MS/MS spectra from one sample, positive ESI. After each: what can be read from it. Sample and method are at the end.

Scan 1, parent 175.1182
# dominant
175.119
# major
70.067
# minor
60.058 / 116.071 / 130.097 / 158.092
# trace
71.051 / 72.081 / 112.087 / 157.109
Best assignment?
Putatively Arginine (C6H14N4O2, [M+H]+): N=C(N)NCCCC(N)C(=O)O. Compound class: Organic acids and derivatives / Carboxylic acids and derivatives. It comes off at 52 s.
Peak formulas, by exact mass: m/z 72.081 C4H10N+ | m/z 112.087 C5H10N3+ loss of CH5NO2 | m/z 116.071 C5H10NO2+ (*CCCC(N)C(=O)O) | m/z 130.097 C5H12N3O+ loss of CH3NO | m/z 157.109 C6H13N4O+ loss of H2O | m/z 158.092 C6H12N3O2+ loss of NH3 | m/z 175.119 precursor

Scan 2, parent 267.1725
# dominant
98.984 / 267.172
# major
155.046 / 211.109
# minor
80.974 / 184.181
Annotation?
Tributyl phosphate, CCCCOP(=O)(OCCCC)OCCCC; C12H27O4P, [M+H]+. No standard was run. Class: Organic phosphoric acids and derivatives. It comes off at 73 s.
Candidates for C12H27O4P [M+H]+, with the chance of each: Tributyl phosphate, CCCCOP(=O)(OCCCC)OCCCC, p=0.92 | not listed, p=0.08
Peak formulas, by exact mass: m/z 80.974 H2O3P+ | m/z 98.984 H4O4P+ | m/z 155.046 C4H12O4P+ | m/z 211.109 C8H20O4P+ (*OP(=O)(OCCCC)OCCCC) | m/z 267.172 precursor

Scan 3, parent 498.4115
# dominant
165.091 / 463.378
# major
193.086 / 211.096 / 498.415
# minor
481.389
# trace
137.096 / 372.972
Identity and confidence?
Ion C29H56NO5+, likely [M+NH4]+ of C29H52O5; structure open. It comes off at 316 s.
Peak formulas, by exact mass: m/z 165.091 C10H13O2+ | m/z 193.086 C11H13O3+ | m/z 211.096 C11H15O4+ | m/z 463.378 C29H51O4+ loss of H2O + NH3 | m/z 481.389 C29H53O5+ loss of NH3 | m/z 498.415 precursor

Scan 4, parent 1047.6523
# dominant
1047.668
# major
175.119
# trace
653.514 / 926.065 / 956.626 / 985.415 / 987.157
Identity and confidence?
No annotation. It comes off at 336 s.

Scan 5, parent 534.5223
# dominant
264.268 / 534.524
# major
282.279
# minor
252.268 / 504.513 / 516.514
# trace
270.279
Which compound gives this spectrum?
Ion formula C35H68NO2+; adduct and structure open. Class: Sphingolipids. It comes off at 425 s.
Peak formulas, by exact mass: m/z 252.268 C17H34N+ | m/z 264.268 C18H34N+ | m/z 282.279 C18H36NO+ | m/z 504.513 C34H66NO+ loss of CH2O | m/z 516.514 C35H66NO+ loss of H2O | m/z 534.524 precursor

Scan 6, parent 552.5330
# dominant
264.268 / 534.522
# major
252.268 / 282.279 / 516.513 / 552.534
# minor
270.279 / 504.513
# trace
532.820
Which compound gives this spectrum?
ceramide; Cer 18:1;O2/17:0; C35H69NO3; [M+H]+. Double-bond positions are not determined. It comes off at 426 s.
Peak formulas, by exact mass: m/z 252.268 C17H34N+ | m/z 264.268 C18H34N+ | m/z 270.279 C17H36NO+ | m/z 282.279 C18H36NO+ | m/z 504.513 C34H66NO+ loss of CH4O2 | m/z 516.513 C35H66NO+ loss of 2 H2O | m/z 534.522 C35H68NO2+ loss of H2O | m/z 552.534 precursor

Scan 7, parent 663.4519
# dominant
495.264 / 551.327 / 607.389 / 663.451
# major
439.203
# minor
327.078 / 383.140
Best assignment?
[M+H]+, C42H63O4P, CC(C)(C)c1ccc(OP(=O)(Oc2ccc(C(C)(C)C)cc2C(C)(C)C)Oc2ccc(C(C)(C)C)cc2C(C)(C)C)c(C(C)(C)C)c1, Tris(2,4-di-tert-butylphenyl)phosphate [level 2] A positional isomer or stereoisomer could give the same spectrum. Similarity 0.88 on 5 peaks. It comes off at 454 s.
Peak formulas, by exact mass: m/z 383.140 C22H24O4P+ | m/z 439.203 C26H32O4P+ | m/z 495.264 C30H40O4P+ | m/z 551.327 C34H48O4P+ | m/z 607.389 C38H56O4P+ loss of C4H8 | m/z 663.451 precursor

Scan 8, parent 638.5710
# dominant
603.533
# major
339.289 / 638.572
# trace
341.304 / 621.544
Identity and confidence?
DG 18:1_18:1, C39H72O5, [M+NH4]+; diacylglycerol by its class-specific fragments. Double-bond positions are not determined. It comes off at 488 s.
Peak formulas, by exact mass: m/z 339.289 C21H39O3+ | m/z 603.533 C39H71O4+ loss of H2O + NH3 | m/z 638.572 precursor

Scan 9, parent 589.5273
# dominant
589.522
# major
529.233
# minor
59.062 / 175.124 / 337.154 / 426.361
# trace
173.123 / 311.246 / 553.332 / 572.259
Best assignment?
Not annotated. It comes off at 493 s.

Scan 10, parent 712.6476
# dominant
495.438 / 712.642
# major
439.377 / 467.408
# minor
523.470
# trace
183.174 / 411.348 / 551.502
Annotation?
triacylglycerol; TG 40:0; C43H82O6; [M+NH4]+. Only the total of carbons and double bonds is known. It comes off at 566 s.
Peak formulas, by exact mass: m/z 439.377 C27H51O4+ | m/z 467.408 C29H55O4+ | m/z 495.438 C31H59O4+ | m/z 523.470 C33H63O4+ | m/z 551.502 C35H67O4+ | m/z 712.642 precursor

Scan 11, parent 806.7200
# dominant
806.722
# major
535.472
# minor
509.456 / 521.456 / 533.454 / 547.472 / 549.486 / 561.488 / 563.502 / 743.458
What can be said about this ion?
triacylglycerol; TG 47:2; C50H92O6; [M+NH4]+. Only the total of carbons and double bonds is known. It comes off at 604 s.
Peak formulas, by exact mass: m/z 509.456 C32H61O4+ | m/z 521.456 C33H61O4+ | m/z 533.454 C34H61O4+ | m/z 535.472 C34H63O4+ | m/z 547.472 C35H63O4+ | m/z 549.486 C35H65O4+ | m/z 561.488 C36H65O4+ | m/z 563.502 C36H67O4+ | m/z 806.722 precursor

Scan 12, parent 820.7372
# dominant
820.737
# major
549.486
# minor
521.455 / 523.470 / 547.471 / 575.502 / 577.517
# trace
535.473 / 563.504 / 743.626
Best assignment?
Level 3: TG 48:2 | C51H94O6 | [M+NH4]+. It comes off at 611 s.
Peak formulas, by exact mass: m/z 521.455 C33H61O4+ | m/z 523.470 C33H63O4+ | m/z 535.473 C34H63O4+ | m/z 547.471 C35H63O4+ | m/z 549.486 C35H65O4+ | m/z 563.504 C36H67O4+ | m/z 575.502 C37H67O4+ | m/z 577.517 C37H69O4+ | m/z 820.737 precursor

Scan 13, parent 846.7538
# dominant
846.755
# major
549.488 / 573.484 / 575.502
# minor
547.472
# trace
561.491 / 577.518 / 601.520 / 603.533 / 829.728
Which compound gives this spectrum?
[M+NH4]+ of TG 50:3, C53H96O6 (rule-based lipid annotation). It comes off at 611 s.
Peak formulas, by exact mass: m/z 547.472 C35H63O4+ | m/z 549.488 C35H65O4+ | m/z 573.484 C37H65O4+ | m/z 575.502 C37H67O4+ | m/z 577.518 C37H69O4+ | m/z 601.520 C39H69O4+ | m/z 829.728 C53H97O6+ loss of NH3 | m/z 846.755 precursor

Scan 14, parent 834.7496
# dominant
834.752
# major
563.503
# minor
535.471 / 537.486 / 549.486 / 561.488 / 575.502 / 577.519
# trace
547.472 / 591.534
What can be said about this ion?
Lipid: TG 49:2 (C52H96O6, [M+NH4]+). Only the total of carbons and double bonds is known. It comes off at 620 s.
Peak formulas, by exact mass: m/z 535.471 C34H63O4+ | m/z 537.486 C34H65O4+ | m/z 547.472 C35H63O4+ | m/z 549.486 C35H65O4+ | m/z 561.488 C36H65O4+ | m/z 563.503 C36H67O4+ | m/z 575.502 C37H67O4+ | m/z 577.519 C37H69O4+ | m/z 591.534 C38H71O4+ | m/z 834.752 precursor

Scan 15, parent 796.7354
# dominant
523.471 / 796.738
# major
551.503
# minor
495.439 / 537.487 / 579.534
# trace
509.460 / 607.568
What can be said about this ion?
triacylglycerol; TG 46:0; C49H94O6; [M+NH4]+. Only the total of carbons and double bonds is known. It comes off at 620 s.
Peak formulas, by exact mass: m/z 495.439 C31H59O4+ | m/z 523.471 C33H63O4+ | m/z 537.487 C34H65O4+ | m/z 551.503 C35H67O4+ | m/z 579.534 C37H71O4+ | m/z 796.738 precursor

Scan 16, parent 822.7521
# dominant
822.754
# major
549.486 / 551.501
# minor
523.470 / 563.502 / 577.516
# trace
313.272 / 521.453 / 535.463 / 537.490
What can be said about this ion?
Lipid: TG 48:1 (C51H96O6, [M+NH4]+). It comes off at 623 s.
Peak formulas, by exact mass: m/z 313.272 C19H37O3+ | m/z 521.453 C33H61O4+ | m/z 523.470 C33H63O4+ | m/z 537.490 C34H65O4+ | m/z 549.486 C35H65O4+ | m/z 551.501 C35H67O4+ | m/z 563.502 C36H67O4+ | m/z 577.516 C37H69O4+ | m/z 822.754 precursor

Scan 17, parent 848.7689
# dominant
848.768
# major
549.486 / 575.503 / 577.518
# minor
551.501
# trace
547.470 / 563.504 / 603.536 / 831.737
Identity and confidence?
triacylglycerol; TG 50:2; C53H98O6; [M+NH4]+. It comes off at 623 s.
Peak formulas, by exact mass: m/z 549.486 C35H65O4+ | m/z 551.501 C35H67O4+ | m/z 575.503 C37H67O4+ | m/z 577.518 C37H69O4+ | m/z 603.536 C39H71O4+ | m/z 848.768 precursor

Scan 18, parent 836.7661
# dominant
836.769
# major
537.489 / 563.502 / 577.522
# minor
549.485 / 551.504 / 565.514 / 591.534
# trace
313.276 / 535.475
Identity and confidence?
Level 3: TG 49:1 | C52H98O6 | [M+NH4]+. It comes off at 626 s.
Peak formulas, by exact mass: m/z 537.489 C34H65O4+ | m/z 549.485 C35H65O4+ | m/z 551.504 C35H67O4+ | m/z 563.502 C36H67O4+ | m/z 565.514 C36H69O4+ | m/z 591.534 C38H71O4+ | m/z 836.769 precursor

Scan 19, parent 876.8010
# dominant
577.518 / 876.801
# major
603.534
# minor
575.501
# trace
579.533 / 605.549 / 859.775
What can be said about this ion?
Level 3: TG 52:2 | C55H102O6 | [M+NH4]+. Only the total of carbons and double bonds is known. It comes off at 637 s.
Peak formulas, by exact mass: m/z 575.501 C37H67O4+ | m/z 577.518 C37H69O4+ | m/z 603.534 C39H71O4+ | m/z 876.801 precursor

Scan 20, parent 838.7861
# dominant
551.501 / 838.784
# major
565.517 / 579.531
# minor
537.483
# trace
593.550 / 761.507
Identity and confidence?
Level 3: TG 49:0 | C52H100O6 | [M+NH4]+. Sum composition; the individual chains are not resolved. It comes off at 641 s.
Peak formulas, by exact mass: m/z 537.483 C34H65O4+ | m/z 551.501 C35H67O4+ | m/z 565.517 C36H69O4+ | m/z 579.531 C37H71O4+ | m/z 593.550 C38H73O4+ | m/z 838.784 precursor

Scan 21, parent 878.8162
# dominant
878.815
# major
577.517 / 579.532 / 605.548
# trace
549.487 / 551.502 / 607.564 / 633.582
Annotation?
Level 3: TG 52:1 | C55H104O6 | [M+NH4]+. Only the total of carbons and double bonds is known. It comes off at 651 s.
Peak formulas, by exact mass: m/z 577.517 C37H69O4+ | m/z 579.532 C37H71O4+ | m/z 605.548 C39H73O4+ | m/z 607.564 C39H75O4+ | m/z 878.815 precursor

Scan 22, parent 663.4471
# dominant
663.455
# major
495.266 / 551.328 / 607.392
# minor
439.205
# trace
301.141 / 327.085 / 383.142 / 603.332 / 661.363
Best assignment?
[M+H]+, C42H63O4P, CC(C)(C)c1ccc(OP(=O)(Oc2ccc(C(C)(C)C)cc2C(C)(C)C)Oc2ccc(C(C)(C)C)cc2C(C)(C)C)c(C(C)(C)C)c1, Tris(2,4-di-tert-butylphenyl)phosphate [level 2]. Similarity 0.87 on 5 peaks. It comes off at 728 s.
Peak formulas, by exact mass: m/z 383.142 C22H24O4P+ | m/z 439.205 C26H32O4P+ | m/z 495.266 C30H40O4P+ | m/z 551.328 C34H48O4P+ | m/z 607.392 C38H56O4P+ loss of C4H8 | m/z 663.455 precursor

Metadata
Study design: Untargeted lipidomics compares hepatic lipid profiles of wild type and knockout mice fed a high fat diet for 10 weeks. Each sample pooled liver tissue from three mice of the same group.
Sample: material: lipid standards; run type: standard; method: QTOF positive mode
Data set: Metabolomics Workbench ST000683 - GNPS - Untargeted Lipidomics for hepatic lipid profile wild type versus knockout
